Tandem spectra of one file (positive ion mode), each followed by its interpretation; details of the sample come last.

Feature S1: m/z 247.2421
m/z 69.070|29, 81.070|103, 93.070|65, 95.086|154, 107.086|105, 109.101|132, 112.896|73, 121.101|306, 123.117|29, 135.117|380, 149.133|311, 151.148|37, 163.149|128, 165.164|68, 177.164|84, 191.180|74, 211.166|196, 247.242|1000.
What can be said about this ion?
Composition C18H31+; not identified further. May be an in-source fragment. (p = 1.00). Retention time: 7.1 min.
Peaks: 69.070: C5H9+ | 81.070: C6H9+ | 93.070: C7H9+ | 95.086: C7H11+ | 107.086: C8H11+ | 109.101: C8H13+ | 121.101: C9H13+ | 123.117: C9H15+ | 135.117: C10H15+ | 149.133: C11H17+ (loss of C7H14) | 151.148: C11H19+ (loss of C7H12) | 163.149: C12H19+ (loss of C6H12) | 165.164: C12H21+ (loss of C6H10) | 177.164: C13H21+ (loss of C5H10) | 191.180: C14H23+ (loss of C4H8) | 247.242: precursor

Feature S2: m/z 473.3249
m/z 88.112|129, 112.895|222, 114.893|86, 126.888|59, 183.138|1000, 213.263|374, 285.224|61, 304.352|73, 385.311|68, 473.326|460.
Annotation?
Unassigned. Retention time: 7.1 min.

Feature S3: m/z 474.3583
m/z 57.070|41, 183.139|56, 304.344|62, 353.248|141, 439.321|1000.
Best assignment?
C29H48NO4+; most likely C29H44O4 as [M+NH4]+. No structure assigned. (p = 0.94). Retention time: 7.1 min.
Peaks: 57.070: C4H9+ | 183.139: C11H19O2+ | 439.321: C29H43O3+ (loss of H2O + NH3)

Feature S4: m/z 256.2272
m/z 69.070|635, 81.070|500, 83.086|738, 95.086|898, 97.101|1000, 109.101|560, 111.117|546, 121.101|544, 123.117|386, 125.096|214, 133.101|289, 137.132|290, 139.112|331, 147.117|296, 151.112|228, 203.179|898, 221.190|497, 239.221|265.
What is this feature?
Composition C15H30NO2+; not identified further. (p = 0.99). Retention time: 7.1 min.
Peaks: 69.070: C5H9+ | 81.070: C6H9+ | 83.086: C6H11+ | 95.086: C7H11+ | 97.101: C7H13+ | 109.101: C8H13+ | 111.117: C8H15+ | 121.101: C9H13+ | 123.117: C9H15+ | 125.096: C8H13O+ | 133.101: C10H13+ | 137.132: C10H17+ | 139.112: C9H15O+ | 203.179: C15H23+ (loss of 2 H2O + NH3) | 221.190: C15H25O+ (loss of H2O + NH3)

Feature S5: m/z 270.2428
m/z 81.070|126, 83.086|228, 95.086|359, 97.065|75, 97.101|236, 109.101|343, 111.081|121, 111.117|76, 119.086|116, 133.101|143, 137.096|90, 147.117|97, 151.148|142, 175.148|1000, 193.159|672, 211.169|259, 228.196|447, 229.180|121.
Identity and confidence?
Composition C16H32NO2+; not identified further. (p = 0.90). Retention time: 7.1 min.
Peaks: 81.070: C6H9+ | 83.086: C6H11+ | 95.086: C7H11+ | 97.065: C6H9O+ | 97.101: C7H13+ | 109.101: C8H13+ | 111.081: C7H11O+ | 111.117: C8H15+ | 119.086: C9H11+ | 133.101: C10H13+ | 137.096: C9H13O+ | 147.117: C11H15+ | 151.148: C11H19+ | 175.148: C13H19+ (loss of C3H13NO2) | 193.159: C13H21O+ (loss of C3H11NO) | 211.169: C13H23O2+ (loss of C3H9N) | 228.196: C13H26NO2+ (loss of C3H6)

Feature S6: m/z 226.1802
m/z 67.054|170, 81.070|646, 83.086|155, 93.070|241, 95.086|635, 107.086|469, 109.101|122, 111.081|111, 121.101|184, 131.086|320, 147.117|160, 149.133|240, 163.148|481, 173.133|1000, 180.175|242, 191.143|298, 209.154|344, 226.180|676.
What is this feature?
Level 3: related to the [M+H-H2O]+ ion of Brassylic acid, O=C(O)CCCCCCCCCCCC(=O)O, with +HN -O (-0.9840 Da). Ion formula C13H24NO2+. Reads as O replaced by NH (such as acid to amide). The formula is firmer than the structure. Retention time: 7.1 min.
Peaks: 81.070: C6H9+ | 83.086: C6H11+ | 93.070: C7H9+ | 95.086: C7H11+ | 107.086: C8H11+ | 109.101: C8H13+ | 111.081: C7H11O+ | 121.101: C9H13+ | 131.086: C10H11+ (loss of C3H13NO2) | 147.117: C11H15+ (loss of C2H9NO2) | 149.133: C11H17+ (loss of C2H7NO2) | 163.148: C12H19+ (loss of CH5NO2) | 173.133: C13H17+ (loss of 2 H2O + NH3) | 180.175: C12H22N+ (loss of CH2O2) | 191.143: C13H19O+ (loss of H2O + NH3) | 209.154: C13H21O2+ (loss of NH3) | 226.180: precursor

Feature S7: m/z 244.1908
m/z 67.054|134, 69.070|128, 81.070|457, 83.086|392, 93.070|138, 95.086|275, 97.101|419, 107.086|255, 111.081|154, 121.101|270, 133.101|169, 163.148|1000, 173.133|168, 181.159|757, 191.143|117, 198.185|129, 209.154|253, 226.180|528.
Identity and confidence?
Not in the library, but it fragments like Brassylic acid (O=C(O)CCCCCCCCCCCC(=O)O) offset by -0.9840 = +HN -O. Ion C13H26NO3+, neutral C13H25NO3. Reads as O replaced by NH (such as acid to amide). The scaffold is a hypothesis. Retention time: 7.1 min.
Peaks: 67.054: C5H7+ | 69.070: C5H9+ | 81.070: C6H9+ | 83.086: C6H11+ | 93.070: C7H9+ | 95.086: C7H11+ | 97.101: C7H13+ | 107.086: C8H11+ | 111.081: C7H11O+ | 121.101: C9H13+ | 163.148: C12H19+ (loss of CH7NO3) | 173.133: C13H17+ (loss of H9NO3) | 181.159: C12H21O+ (loss of CH5NO2) | 191.143: C13H19O+ (loss of 2 H2O + NH3) | 198.185: C12H24NO+ (loss of CH2O2) | 209.154: C13H21O2+ (loss of H2O + NH3) | 226.180: C13H24NO2+ (loss of H2O)

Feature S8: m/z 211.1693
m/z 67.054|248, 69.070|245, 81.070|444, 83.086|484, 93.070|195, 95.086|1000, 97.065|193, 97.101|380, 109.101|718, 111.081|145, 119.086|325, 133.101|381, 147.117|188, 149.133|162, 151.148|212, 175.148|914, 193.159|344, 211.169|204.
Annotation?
Composition C13H23O2+; not identified further. (p = 1.00). Retention time: 7.1 min.
Peaks: 67.054: C5H7+ | 69.070: C5H9+ | 81.070: C6H9+ | 83.086: C6H11+ | 93.070: C7H9+ | 95.086: C7H11+ | 97.065: C6H9O+ | 97.101: C7H13+ | 109.101: C8H13+ | 111.081: C7H11O+ | 133.101: C10H13+ (loss of C3H10O2) | 147.117: C11H15+ (loss of C2H8O2) | 149.133: C11H17+ (loss of C2H6O2) | 151.148: C11H19+ (loss of C2H4O2) | 175.148: C13H19+ (loss of 2 H2O) | 193.159: C13H21O+ (loss of H2O) | 211.169: precursor

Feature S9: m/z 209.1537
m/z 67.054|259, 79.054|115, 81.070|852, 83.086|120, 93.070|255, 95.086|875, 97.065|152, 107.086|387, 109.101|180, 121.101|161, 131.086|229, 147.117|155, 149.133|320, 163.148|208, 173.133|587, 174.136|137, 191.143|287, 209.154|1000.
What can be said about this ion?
Composition C13H21O2+; not identified further. (p = 1.00). Retention time: 7.1 min.
Peaks: 67.054: C5H7+ | 79.054: C6H7+ | 81.070: C6H9+ | 83.086: C6H11+ | 93.070: C7H9+ | 95.086: C7H11+ | 97.065: C6H9O+ | 107.086: C8H11+ | 109.101: C8H13+ | 121.101: C9H13+ (loss of C4H8O2) | 131.086: C10H11+ (loss of C3H10O2) | 147.117: C11H15+ (loss of C2H6O2) | 149.133: C11H17+ (loss of C2H4O2) | 163.148: C12H19+ (loss of CH2O2) | 173.133: C13H17+ (loss of 2 H2O) | 191.143: C13H19O+ (loss of H2O) | 209.154: precursor

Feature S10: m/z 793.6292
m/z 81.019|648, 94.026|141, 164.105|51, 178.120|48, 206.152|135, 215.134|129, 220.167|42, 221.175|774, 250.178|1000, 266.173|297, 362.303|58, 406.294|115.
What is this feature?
Not annotated. Retention time: 7.1 min.

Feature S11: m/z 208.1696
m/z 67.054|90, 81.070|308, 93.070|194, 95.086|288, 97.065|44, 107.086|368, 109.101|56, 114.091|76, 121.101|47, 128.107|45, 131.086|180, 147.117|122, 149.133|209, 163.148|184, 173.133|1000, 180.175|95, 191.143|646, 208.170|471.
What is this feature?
Composition C13H22NO+; not identified further. (p = 0.99). Retention time: 7.1 min.
Peaks: 67.054: C5H7+ | 81.070: C6H9+ | 93.070: C7H9+ | 95.086: C7H11+ | 97.065: C6H9O+ | 107.086: C8H11+ | 109.101: C8H13+ (loss of C5H9NO) | 114.091: C6H12NO+ (loss of C7H10) | 121.101: C9H13+ (loss of C4H9NO) | 128.107: C7H14NO+ (loss of C6H8) | 131.086: C10H11+ (loss of C3H11NO) | 147.117: C11H15+ (loss of C2H7NO) | 149.133: C11H17+ (loss of C2H5NO) | 163.148: C12H19+ (loss of CH3NO) | 173.133: C13H17+ (loss of H2O + NH3) | 180.175: C12H22N+ (loss of CO) | 191.143: C13H19O+ (loss of NH3) | 208.170: precursor

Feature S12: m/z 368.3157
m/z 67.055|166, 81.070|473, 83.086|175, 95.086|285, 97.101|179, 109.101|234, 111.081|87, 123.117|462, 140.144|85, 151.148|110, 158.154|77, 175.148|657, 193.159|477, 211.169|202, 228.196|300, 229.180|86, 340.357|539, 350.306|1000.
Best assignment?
Composition C22H42NO3+; not identified further. (p = 0.98). Retention time: 7.1 min.
Peaks: 67.055: C5H7+ | 81.070: C6H9+ | 83.086: C6H11+ | 95.086: C7H11+ | 97.101: C7H13+ | 109.101: C8H13+ | 111.081: C7H11O+ | 123.117: C9H15+ | 140.144: C9H18N+ | 151.148: C11H19+ | 158.154: C9H20NO+ | 175.148: C13H19+ | 193.159: C13H21O+ | 211.169: C13H23O2+ | 228.196: C13H26NO2+ | 229.180: C13H25O3+ | 350.306: C22H40NO2+ (loss of H2O)

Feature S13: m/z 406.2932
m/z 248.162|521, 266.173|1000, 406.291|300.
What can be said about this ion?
Composition C22H41NNaO4+; not identified further. (p = 0.96). Retention time: 7.1 min.
Peaks: 248.162: C13H23NNaO2+ | 266.173: C13H25NNaO3+ | 406.291: precursor

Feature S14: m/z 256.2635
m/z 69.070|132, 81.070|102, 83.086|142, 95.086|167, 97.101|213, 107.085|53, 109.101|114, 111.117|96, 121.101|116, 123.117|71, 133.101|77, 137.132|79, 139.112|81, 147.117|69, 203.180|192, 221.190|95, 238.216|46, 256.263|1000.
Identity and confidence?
Composition C16H34NO+; not identified further. (p = 1.00). Retention time: 7.2 min.
Peaks: 69.070: C5H9+ | 81.070: C6H9+ | 83.086: C6H11+ | 95.086: C7H11+ | 97.101: C7H13+ | 107.085: C8H11+ | 109.101: C8H13+ | 111.117: C8H15+ | 121.101: C9H13+ | 123.117: C9H15+ | 137.132: C10H17+ | 139.112: C9H15O+ | 256.263: precursor

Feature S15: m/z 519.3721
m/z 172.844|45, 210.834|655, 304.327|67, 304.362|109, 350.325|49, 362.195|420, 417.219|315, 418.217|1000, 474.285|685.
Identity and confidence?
Not annotated. Retention time: 7.2 min.

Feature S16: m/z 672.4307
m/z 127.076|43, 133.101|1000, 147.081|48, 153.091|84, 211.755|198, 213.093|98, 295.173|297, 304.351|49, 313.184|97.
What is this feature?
Unknown. Retention time: 7.2 min.

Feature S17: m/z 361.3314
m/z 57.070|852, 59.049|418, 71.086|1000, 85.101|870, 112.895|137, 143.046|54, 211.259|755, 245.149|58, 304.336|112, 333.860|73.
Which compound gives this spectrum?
C21H45O4+; most likely C21H44O4 as [M+H]+. No structure assigned. Likely class: Organooxygen compounds. (p = 0.95). Retention time: 7.3 min.
Peaks: 57.070: C4H9+ | 59.049: C3H7O+ | 71.086: C5H11+ | 85.101: C6H13+
Chance of each structure for C21H44O4 [M+H]+: 0.52 1-[1-(1-dodecoxypropan-2-yloxy)propan-2-yloxy]propan-2-ol, CCCCCCCCCCCCOCC(C)OCC(C)OCC(C)O | 0.08 2-[2-(2-dodecoxypropoxy)propoxy]propan-1-ol, CCCCCCCCCCCCOC(C)COC(C)COC(C)CO | 0.40 something else

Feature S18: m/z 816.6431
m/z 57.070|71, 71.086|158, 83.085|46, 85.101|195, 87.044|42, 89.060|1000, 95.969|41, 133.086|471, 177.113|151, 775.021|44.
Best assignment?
C42H90NO13+; most likely C42H86O13 as [M+NH4]+. No structure assigned. (p = 0.95). Retention time: 7.3 min.
Peaks: 57.070: C4H9+ | 71.086: C5H11+ | 83.085: C6H11+ | 85.101: C6H13+ | 87.044: C4H7O2+ | 89.060: C4H9O2+ | 133.086: C6H13O3+ | 177.113: C8H17O4+
Chance of each structure for C42H86O13 [M+NH4]+: 0.49 CCCCCCCCCCCCCCCCCCOCCOCCOCCOCCOCCOCCOCCOCCOCCOCCOCCOCCO | 0.51 something else

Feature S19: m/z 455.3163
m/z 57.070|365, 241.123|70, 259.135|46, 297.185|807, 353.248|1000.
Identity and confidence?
Best ion formula, uncertain: C29H43O4+. (p = 0.53). Retention time: 7.3 min.
Peaks: 57.070: C4H9+ | 241.123: C16H17O2+ | 297.185: C20H25O2+ | 353.248: C24H33O2+

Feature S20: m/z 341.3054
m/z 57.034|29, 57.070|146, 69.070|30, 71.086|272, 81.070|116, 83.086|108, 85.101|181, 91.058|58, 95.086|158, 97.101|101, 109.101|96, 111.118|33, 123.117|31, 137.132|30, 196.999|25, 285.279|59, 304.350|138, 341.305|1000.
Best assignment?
Composition C21H41O3+; not identified further. (p = 1.00). Retention time: 7.3 min.
Peaks: 57.034: C3H5O+ | 57.070: C4H9+ | 69.070: C5H9+ | 71.086: C5H11+ | 81.070: C6H9+ | 83.086: C6H11+ | 85.101: C6H13+ | 95.086: C7H11+ | 97.101: C7H13+ | 109.101: C8H13+ | 111.118: C8H15+ | 123.117: C9H15+ | 137.132: C10H17+ | 285.279: C18H37O2+ (loss of C3H4O) | 341.305: precursor

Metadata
Organism: Komagataella phaffii
Instrument: Q Exactive HF
Study design: Lipidomics of the yeast Komagataella phaffii was used as a benchmark material to validate lipid class quantification. Six replicate data-dependent runs were acquired with two-dimensional HILIC and reverse-phase LC-MS/MS in positive ion mode. There are no experimental groups to compare.
Sample: material: yeast cells lipid extract; method: 2D HILIC-RP LC-MS/MS, positive mode, Q Exactive HF, data-dependent
Project: Komagataella phaffii lipids 2D RP HILIC
